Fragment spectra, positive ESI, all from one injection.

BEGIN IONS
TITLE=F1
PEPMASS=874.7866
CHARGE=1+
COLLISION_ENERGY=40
603.5351 8 C39H71O4+
601.5182 100 C39H69O4+
577.5181 74 C37H69O4+
575.5021 77 C37H67O4+
551.5025 60 C35H67O4+
313.2736 19 C19H37O3+
289.2513 9
135.1166 10 C10H15+
121.1010 16 C9H13+
109.1016 24 C8H13+
107.0861 12 C8H11+
97.1014 9 C7H13+
95.0860 65 C7H11+
93.0704 25 C7H9+
91.0548 17 C7H7+
85.1019 13 C6H13+
83.0862 21 C6H11+
81.0704 64 C6H9+
79.0548 27 C6H7+
71.0862 22 C5H11+
69.0706 31 C5H9+
67.0549 64 C5H7+
END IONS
Level 3: TG 52:3 | C55H100O6 | [M+NH4]+. Only the total of carbons and double bonds is known. RT 977 s.

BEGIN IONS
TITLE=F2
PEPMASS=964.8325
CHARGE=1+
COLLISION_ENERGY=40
665.5504 14 C44H73O4+
649.5187 14 C43H69O4+
619.5653 100 C40H75O4+
311.2362 9 C22H31O+
293.2258 8 C22H29+
131.0855 14 C10H11+
129.0699 8 C10H9+
121.1013 8 C9H13+
117.0701 9 C9H9+
109.1014 11 C8H13+
107.0858 9 C8H11+
105.0702 13 C8H9+
97.1016 8 C7H13+
95.0860 28 C7H11+
93.0703 15 C7H9+
91.0547 28 C7H7+
83.0861 13 C6H11+
81.0705 28 C6H9+
79.0548 21 C6H7+
71.0863 8 C5H11+
69.0706 14 C5H9+
67.0550 30 C5H7+
END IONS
triacylglycerol; TG 59:7; C62H106O6; [M+NH4]+. RT 980 s.

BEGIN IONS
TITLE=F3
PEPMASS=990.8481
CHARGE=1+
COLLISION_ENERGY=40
649.5156 9
647.5034 8 C43H67O4+
645.5816 100 C42H77O4+
311.2372 10 C22H31O+
293.2253 10
145.1011 11 C11H13+
131.0853 15 C10H11+
129.0699 11 C10H9+
119.0858 11 C9H11+
117.0699 11 C9H9+
109.1012 15 C8H13+
107.0859 10 C8H11+
105.0702 15 C8H9+
102.1283 17
95.0861 32 C7H11+
93.0704 19 C7H9+
91.0547 33 C7H7+
83.0861 14 C6H11+
81.0705 39 C6H9+
79.0549 26 C6H7+
74.0971 11
69.0706 17 C5H9+
END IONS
C64H112NO6+; most likely C64H108O6 as [M+NH4]+. No structure assigned. Class: Glycerolipids. RT 980 s.

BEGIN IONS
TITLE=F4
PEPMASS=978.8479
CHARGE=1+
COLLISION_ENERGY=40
681.5830 22 C45H77O4+
679.5655 49 C45H75O4+
677.5502 30 C45H73O4+
657.5815 25 C43H77O4+
651.5328 28 C43H71O4+
631.5658 100 C41H75O4+
605.5502 69 C39H73O4+
131.0855 33 C10H11+
129.0698 19 C10H9+
121.1013 25 C9H13+
119.0857 28 C9H11+
117.0701 29 C9H9+
109.1014 30 C8H13+
107.0858 24 C8H11+
105.0703 40 C8H9+
95.0860 76 C7H11+
93.0704 52 C7H9+
91.0547 83 C7H7+
83.0861 32 C6H11+
81.0705 87 C6H9+
79.0549 60 C6H7+
69.0707 40 C5H9+
END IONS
[M+NH4]+ of TG 60:7, C63H108O6 (rule-based lipid annotation). Sum composition; the individual chains are not resolved. RT 981 s.

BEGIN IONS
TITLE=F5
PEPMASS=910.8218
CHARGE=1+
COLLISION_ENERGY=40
784.2524 13
651.5328 29
627.5343 15 C41H71O4+
611.5388 41 C41H71O3+
589.5554 62 C39H73O3+
563.5386 98 C37H71O3+
537.5264 16 C35H69O3+
119.0858 20 C9H11+
109.1011 17 C8H13+
105.0703 17 C8H9+
102.1277 17 C6H16N+
95.0859 35 C7H11+
93.0704 22 C7H9+
91.0547 27 C7H7+
88.1125 55 C5H14N+
85.1016 64 C6H13+
83.0861 17 C6H11+
81.0704 46 C6H9+
79.0548 31 C6H7+
71.0863 100 C5H11+
69.0706 29 C5H9+
67.0549 56 C5H7+
END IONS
Composition C59H108NO5+; not identified further. Another ion of the same compound would help confirm this. RT 987 s.

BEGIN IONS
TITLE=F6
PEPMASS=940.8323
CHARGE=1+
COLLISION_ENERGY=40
643.5666 14 C42H75O4+
641.5499 21 C42H73O4+
625.5178 24 C41H69O4+
619.5649 100 C40H75O4+
355.3200 13 C22H43O3+
287.2366 17 C20H31O+
203.1785 31
133.1012 20 C10H13+
131.0857 14 C10H11+
119.0857 23 C9H11+
117.0701 17 C9H9+
109.1015 18 C8H13+
105.0702 36 C8H9+
95.0860 49 C7H11+
93.0702 30 C7H9+
91.0546 56 C7H7+
88.1126 55
83.0862 15 C6H11+
81.0704 45 C6H9+
79.0549 37 C6H7+
69.0706 26 C5H9+
67.0550 50 C5H7+
END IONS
Composition C60H110NO6+; not identified further. Class: Glycerolipids. RT 988 s.

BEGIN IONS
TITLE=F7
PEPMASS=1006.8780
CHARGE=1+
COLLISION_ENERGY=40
709.6115 44 C47H81O4+
707.5974 45 C47H79O4+
679.5642 46 C45H75O4+
661.6052 25 C42H79NO4+•
660.6010 25
659.5958 19 C43H79O4+
657.5813 60 C43H77O4+
651.5348 47 C43H71O4+
631.5658 34 C41H75O4+
133.1011 19 C10H13+
131.0856 24 C10H11+
121.1012 27 C9H13+
119.0857 25 C9H11+
109.1015 28 C8H13+
107.0858 25 C8H11+
105.0702 40 C8H9+
95.0860 81 C7H11+
93.0703 50 C7H9+
91.0547 74 C7H7+
83.0862 30 C6H11+
81.0705 100 C6H9+
79.0549 65 C6H7+
END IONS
Composition C65H116NO6+; not identified further. RT 990 s.

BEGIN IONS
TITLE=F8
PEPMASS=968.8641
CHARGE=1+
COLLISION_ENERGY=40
951.8309 4
671.5967 100 C44H79O4+
669.5803 9 C44H77O4+
601.5200 5 C39H69O4+
599.5029 55 C39H67O4+
263.2368 5 C18H31O+
133.1014 4 C10H13+
123.1168 5 C9H15+
121.1013 6 C9H13+
119.0858 4 C9H11+
109.1014 15 C8H13+
107.0858 8 C8H11+
105.0703 7 C8H9+
97.1016 7 C7H13+
95.0860 39 C7H11+
93.0703 17 C7H9+
91.0548 10 C7H7+
83.0861 11 C6H11+
81.0705 51 C6H9+
79.0549 17 C6H7+
69.0706 17 C5H9+
67.0550 46 C5H7+
END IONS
[M+NH4]+ of TG 59:5, C62H110O6 (rule-based lipid annotation). RT 992 s.

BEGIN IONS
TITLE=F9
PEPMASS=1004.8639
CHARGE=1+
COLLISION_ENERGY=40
707.5944 19
659.5967 100 C43H79O4+
647.5038 28 C43H67O4+
311.2365 11 C22H31O+
293.2261 9 C22H29+
131.0854 12 C10H11+
121.1012 9 C9H13+
119.0857 10 C9H11+
117.0702 12 C9H9+
109.1013 13 C8H13+
107.0860 9 C8H11+
105.0700 13 C8H9+
102.1280 13
95.0859 32 C7H11+
93.0705 15 C7H9+
91.0548 24 C7H7+
88.1125 12
85.1018 8 C6H13+
83.0861 10 C6H11+
81.0705 38 C6H9+
79.0548 22 C6H7+
71.0862 12 C5H11+
END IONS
Composition C65H114NO6+; not identified further. RT 992 s.

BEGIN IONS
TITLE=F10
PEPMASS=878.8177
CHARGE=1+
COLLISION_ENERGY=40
605.5500 100 C39H73O4+
579.5342 76 C37H71O4+
577.5187 84 C37H69O4+
551.5032 15 C35H67O4+
265.2526 3
135.1168 5 C10H15+
123.1171 6 C9H15+
121.1014 7 C9H13+
111.1170 4 C8H15+
109.1015 17 C8H13+
107.0857 4 C8H11+
97.1016 13 C7H13+
95.0860 42 C7H11+
93.0704 7 C7H9+
85.1018 12 C6H13+
83.0861 21 C6H11+
81.0705 37 C6H9+
79.0549 8 C6H7+
71.0863 19 C5H11+
69.0707 23 C5H9+
67.0550 32 C5H7+
END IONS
Level 3: TG 52:1 | C55H104O6 | [M+NH4]+. Sum composition; the individual chains are not resolved. RT 994 s.

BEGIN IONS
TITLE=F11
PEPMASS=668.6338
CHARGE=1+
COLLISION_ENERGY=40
369.3521 100 C27H45+
354.2453 20
339.2198 21
314.8460 21
311.2930 31
223.9030 19
147.1168 29 C11H15+
135.1170 17 C10H15+
123.0392 19
121.1014 24 C9H13+
102.1281 43
93.0702 18 C7H9+
88.1125 98
83.0859 18 C6H11+
81.0705 22 C6H9+
57.0708 19 C4H9+
END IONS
Composition C45H82NO2+; not identified further. RT 995 s.

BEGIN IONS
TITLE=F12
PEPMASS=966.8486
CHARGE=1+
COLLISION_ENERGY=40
693.5813 20 C46H77O4+
623.5026 17 C41H67O4+
621.5812 100 C40H77O4+
311.2362 11 C22H31O+
293.2256 6 C22H29+
133.1012 6 C10H13+
131.0856 12 C10H11+
129.0700 8 C10H9+
119.0857 8 C9H11+
117.0701 8 C9H9+
109.1015 11 C8H13+
105.0704 11 C8H9+
97.1017 6 C7H13+
95.0860 24 C7H11+
93.0704 11 C7H9+
91.0547 25 C7H7+
85.1018 9 C6H13+
83.0861 8 C6H11+
81.0705 23 C6H9+
79.0549 15 C6H7+
71.0862 13 C5H11+
67.0550 21 C5H7+
END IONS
[M+NH4]+ of TG 59:6, C62H108O6 (rule-based lipid annotation). Only the total of carbons and double bonds is known. RT 996 s.

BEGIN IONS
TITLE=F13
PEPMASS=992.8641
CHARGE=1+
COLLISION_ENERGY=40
693.5786 18
649.5157 22
647.5969 100 C42H79O4+
311.2352 11
145.1010 7 C11H13+
131.0857 15 C10H11+
129.0700 8 C10H9+
121.1013 7 C9H13+
119.0858 8 C9H11+
117.0700 12 C9H9+
109.1015 12 C8H13+
105.0701 13 C8H9+
102.1281 18
97.1017 7 C7H13+
95.0860 26 C7H11+
93.0703 18 C7H9+
91.0547 26 C7H7+
83.0861 9 C6H11+
81.0705 28 C6H9+
79.0549 20 C6H7+
71.0862 6 C5H11+
69.0707 14 C5H9+
END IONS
Composition C64H114NO6+; not identified further. RT 997 s.

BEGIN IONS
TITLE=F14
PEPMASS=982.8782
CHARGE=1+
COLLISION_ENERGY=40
685.6122 100 C45H81O4+
683.5966 31 C45H79O4+
657.5809 14 C43H77O4+
655.5646 10 C43H75O4+
627.5340 14 C41H71O4+
601.5183 28 C39H69O4+
599.5030 41 C39H67O4+
135.1167 7 C10H15+
133.1010 6 C10H13+
123.1169 7 C9H15+
121.1013 11 C9H13+
109.1014 20 C8H13+
107.0858 11 C8H11+
105.0702 8 C8H9+
97.1015 10 C7H13+
95.0859 52 C7H11+
93.0703 20 C7H9+
91.0547 12 C7H7+
83.0861 16 C6H11+
81.0705 67 C6H9+
79.0548 24 C6H7+
69.0706 23 C5H9+
END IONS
Level 3: TG 60:5 | C63H112O6 | [M+NH4]+. RT 998 s.

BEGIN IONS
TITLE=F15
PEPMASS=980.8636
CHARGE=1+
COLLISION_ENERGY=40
681.5809 11 C45H77O4+
679.5676 15 C45H75O4+
661.6149 13 C43H81O4+
659.5987 15 C43H79O4+
653.5497 12 C43H73O4+
651.5328 15 C43H71O4+
635.5991 16 C41H79O4+
633.5816 100 C41H77O4+
313.2514 13
131.0854 12 C10H11+
119.0857 12 C9H11+
117.0701 11 C9H9+
109.1016 15 C8H13+
105.0703 16 C8H9+
95.0859 35 C7H11+
93.0704 20 C7H9+
91.0547 35 C7H7+
83.0862 13 C6H11+
81.0705 40 C6H9+
79.0549 24 C6H7+
71.0863 11 C5H11+
69.0707 20 C5H9+
END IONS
Best ion formula, uncertain: C63H114NO6+. RT 999 s.

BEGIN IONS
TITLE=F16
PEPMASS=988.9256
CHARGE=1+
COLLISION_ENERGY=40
109.1015 3
102.1281 100
95.0860 3
88.1127 83
85.1018 24 C6H13+
81.0705 4
74.0971 9
END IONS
Composition C63H122NO6+; not identified further. RT 1002 s.

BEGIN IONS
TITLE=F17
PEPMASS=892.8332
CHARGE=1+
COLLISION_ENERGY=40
619.5656 100 C40H75O4+
605.5500 59 C39H73O4+
593.5500 95 C38H73O4+
591.5341 69 C38H71O4+
579.5349 15 C37H71O4+
577.5186 57 C37H69O4+
565.5169 16
551.5035 9 C35H67O4+
123.1171 7 C9H15+
121.1014 9 C9H13+
109.1015 24 C8H13+
97.1016 17 C7H13+
95.0860 58 C7H11+
93.0704 9 C7H9+
85.1018 19 C6H13+
83.0862 26 C6H11+
81.0705 50 C6H9+
79.0549 10 C6H7+
74.0971 10
71.0863 33 C5H11+
69.0707 34 C5H9+
67.0550 42 C5H7+
END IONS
Composition C56H110NO6+; not identified further. RT 1004 s.

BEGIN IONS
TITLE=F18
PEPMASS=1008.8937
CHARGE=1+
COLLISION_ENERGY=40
735.6294 23 C49H83O4+
711.6281 33 C47H83O4+
687.6285 45 C45H83O4+
661.6123 67 C43H81O4+
659.5971 58 C43H79O4+
653.5486 22 C43H73O4+
651.5327 42 C43H71O4+
625.5174 35 C41H69O4+
133.1010 24 C10H13+
131.0853 28 C10H11+
121.1013 26 C9H13+
119.0856 28 C9H11+
117.0701 28 C9H9+
109.1014 31 C8H13+
107.0859 22 C8H11+
105.0702 46 C8H9+
95.0859 87 C7H11+
93.0703 54 C7H9+
91.0547 83 C7H7+
83.0862 28 C6H11+
81.0705 100 C6H9+
79.0548 58 C6H7+
END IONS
Best ion formula, uncertain: C65H118NO6+. RT 1006 s.

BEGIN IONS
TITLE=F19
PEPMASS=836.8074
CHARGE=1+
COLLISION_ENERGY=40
591.5723 4 C39H75O3+
577.5191 12
563.5389 100 C37H71O3+
551.5025 9 C35H67O4+
537.5229 44 C35H69O3+
262.2531 7 C18H32N+
184.0734 11 C9H12O4+•
124.9999 3
109.1015 6 C8H13+
97.1015 11 C7H13+
95.0859 13 C7H11+
93.0704 4
89.0601 4
88.1125 5
85.1017 19 C6H13+
83.0861 13 C6H11+
81.0705 12 C6H9+
79.0548 3
71.0862 29 C5H11+
69.0707 18 C5H9+
67.0550 10 C5H7+
END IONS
Composition C53H106NO5+; not identified further. RT 1007 s.

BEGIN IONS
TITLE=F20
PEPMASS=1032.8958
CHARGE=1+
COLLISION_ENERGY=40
948.7973 15
735.6254 26
687.6283 100 C45H83O4+
647.5024 23 C43H67O4+
184.0739 14 C9H12O4+•
145.1016 19 C11H13+
131.0858 12 C10H11+
129.0701 13 C10H9+
119.0855 12 C9H11+
117.0699 15 C9H9+
109.1018 15 C8H13+
105.0704 24 C8H9+
103.1318 14
102.1282 35
95.0862 47 C7H11+
93.0706 15 C7H9+
91.0546 34 C7H7+
88.1127 31
83.0861 12 C6H11+
82.1044 12
81.0706 41 C6H9+
79.0548 29 C6H7+
END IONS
Composition C67H118NO6+; not identified further. RT 1007 s.

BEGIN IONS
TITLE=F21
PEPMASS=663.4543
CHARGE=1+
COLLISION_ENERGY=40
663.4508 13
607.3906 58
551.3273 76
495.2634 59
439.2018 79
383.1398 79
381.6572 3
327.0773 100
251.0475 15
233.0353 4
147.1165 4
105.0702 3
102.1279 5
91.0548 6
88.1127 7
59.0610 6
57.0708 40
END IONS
Unassigned. RT 1007 s.

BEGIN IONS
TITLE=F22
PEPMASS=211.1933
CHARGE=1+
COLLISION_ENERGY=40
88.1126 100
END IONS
Not annotated. RT 1009 s.

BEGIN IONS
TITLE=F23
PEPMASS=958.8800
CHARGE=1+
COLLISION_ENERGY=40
661.6113 7 C43H81O4+
659.5970 100 C43H79O4+
631.5656 100 C41H75O4+
629.5485 5 C41H73O4+
603.5344 33 C39H71O4+
149.1324 4
135.1169 7 C10H15+
123.1170 5 C9H15+
121.1012 11 C9H13+
111.1170 4
109.1015 13 C8H13+
107.0858 8 C8H11+
97.1016 13 C7H13+
95.0860 33 C7H11+
93.0704 15 C7H9+
91.0546 4 C7H7+
88.1126 13
83.0861 21 C6H11+
81.0705 36 C6H9+
79.0549 12 C6H7+
69.0699 28 C5H9+
67.0543 28 C5H7+
END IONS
Composition C61H116NO6+; not identified further. RT 1009 s.

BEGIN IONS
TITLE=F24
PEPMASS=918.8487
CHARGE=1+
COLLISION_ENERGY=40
821.5072 23
758.9763 23
645.5817 36 C42H77O4+
621.5807 64 C40H77O4+
619.5692 30 C40H75O4+
617.5499 48 C40H73O4+
605.5515 28 C39H73O4+
603.5338 24 C39H71O4+
577.5206 30 C37H69O4+
547.4780 20
121.1016 35 C9H13+
109.1016 24 C8H13+
107.0858 24 C8H11+
95.0860 59 C7H11+
93.0706 29 C7H9+
88.1124 40
83.0862 40 C6H11+
81.0705 100 C6H9+
79.0549 35 C6H7+
71.0861 30 C5H11+
69.0706 46 C5H9+
67.0549 76 C5H7+
END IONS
Composition C58H112NO6+; not identified further. Class: Glycerolipids. RT 1010 s.

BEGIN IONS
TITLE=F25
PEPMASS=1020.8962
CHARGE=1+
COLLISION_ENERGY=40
721.6087 22
675.6288 100 C44H83O4+
649.5198 24 C43H69O4+
311.2386 11 C22H31O+
293.2247 8
131.0853 10 C10H11+
121.1012 11 C9H13+
119.0856 10 C9H11+
117.0702 8 C9H9+
109.1014 13 C8H13+
105.0704 14 C8H9+
103.1317 9
102.1282 33
95.0860 23 C7H11+
93.0704 16 C7H9+
91.0548 26 C7H7+
88.1127 12
85.1019 8 C6H13+
83.0862 14 C6H11+
81.0706 24 C6H9+
79.0549 17 C6H7+
74.0971 18
END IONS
Composition C66H118NO6+; not identified further. RT 1012 s.

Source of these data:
Organism: Mus musculus
MS platform: Thermo Q Exactive Plus Orbitrap
Study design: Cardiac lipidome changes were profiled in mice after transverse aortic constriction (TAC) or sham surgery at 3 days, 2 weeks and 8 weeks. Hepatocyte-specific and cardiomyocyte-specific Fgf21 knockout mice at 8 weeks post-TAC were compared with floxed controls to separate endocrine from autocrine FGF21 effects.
This injection: material: heart; time: 3 days post-surgery; treatment: transverse aortic constriction; genotype: Fgf21 floxed control (wild type); method: positive ion mode, reversed phase C18
Title: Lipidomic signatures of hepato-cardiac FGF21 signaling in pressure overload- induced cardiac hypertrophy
